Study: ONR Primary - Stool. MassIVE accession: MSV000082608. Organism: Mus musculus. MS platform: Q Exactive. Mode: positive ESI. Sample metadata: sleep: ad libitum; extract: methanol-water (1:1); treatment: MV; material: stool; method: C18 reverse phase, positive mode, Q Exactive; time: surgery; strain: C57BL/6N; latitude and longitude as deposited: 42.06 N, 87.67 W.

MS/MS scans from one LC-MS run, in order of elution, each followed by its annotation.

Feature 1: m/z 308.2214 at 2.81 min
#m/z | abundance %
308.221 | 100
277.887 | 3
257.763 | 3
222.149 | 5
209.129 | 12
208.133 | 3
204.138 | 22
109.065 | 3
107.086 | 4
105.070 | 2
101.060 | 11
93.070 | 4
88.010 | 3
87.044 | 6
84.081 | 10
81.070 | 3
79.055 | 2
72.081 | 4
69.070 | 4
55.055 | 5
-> Composition C18H30NO3+; not identified further. (p = 0.99).
Candidates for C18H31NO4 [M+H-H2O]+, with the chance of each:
  Bisoprolol, CC(C)NCC(O)COc1ccc(COCCOC(C)C)cc1: 0.24
  something else: 0.76
Peak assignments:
  308.221 = C18H30NO3+ (precursor)
  222.149 = C13H20NO2+
  208.133 = C12H18NO2+
  204.138 = C13H18NO+
  109.065 = C7H9O+
  107.086 = C8H11+
  105.070 = C8H9+
  101.060 = C5H9O2+
  93.070 = C7H9+
  87.044 = C4H7O2+
  84.081 = C5H10N+
  81.070 = C6H9+
  79.055 = C6H7+
  72.081 = C4H10N+
  69.070 = C5H9+
  55.055 = C4H7+

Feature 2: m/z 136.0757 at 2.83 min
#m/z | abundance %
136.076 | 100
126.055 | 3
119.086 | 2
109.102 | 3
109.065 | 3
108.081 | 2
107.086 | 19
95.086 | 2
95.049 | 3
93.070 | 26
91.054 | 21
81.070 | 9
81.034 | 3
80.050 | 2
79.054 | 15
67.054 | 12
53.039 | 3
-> Composition C8H10NO+; not identified further. (p = 1.00).
Peak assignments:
  136.076 = C8H10NO+ (precursor)
  109.065 = C7H9O+
  108.081 = C7H10N+
  95.049 = C6H7O+
  93.070 = C7H9+
  91.054 = C7H7+
  81.070 = C6H9+
  81.034 = C5H5O+
  80.050 = C5H6N+
  79.054 = C6H7+
  67.054 = C5H7+
  53.039 = C4H5+

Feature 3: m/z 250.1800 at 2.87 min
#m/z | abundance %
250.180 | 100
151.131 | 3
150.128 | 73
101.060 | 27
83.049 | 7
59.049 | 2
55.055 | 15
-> Composition C15H24NO2+; not identified further. (p = 1.00).
Peak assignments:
  250.180 = C15H24NO2+ (precursor)
  150.128 = C10H16N+
  101.060 = C5H9O2+
  83.049 = C5H7O+
  55.055 = C4H7+
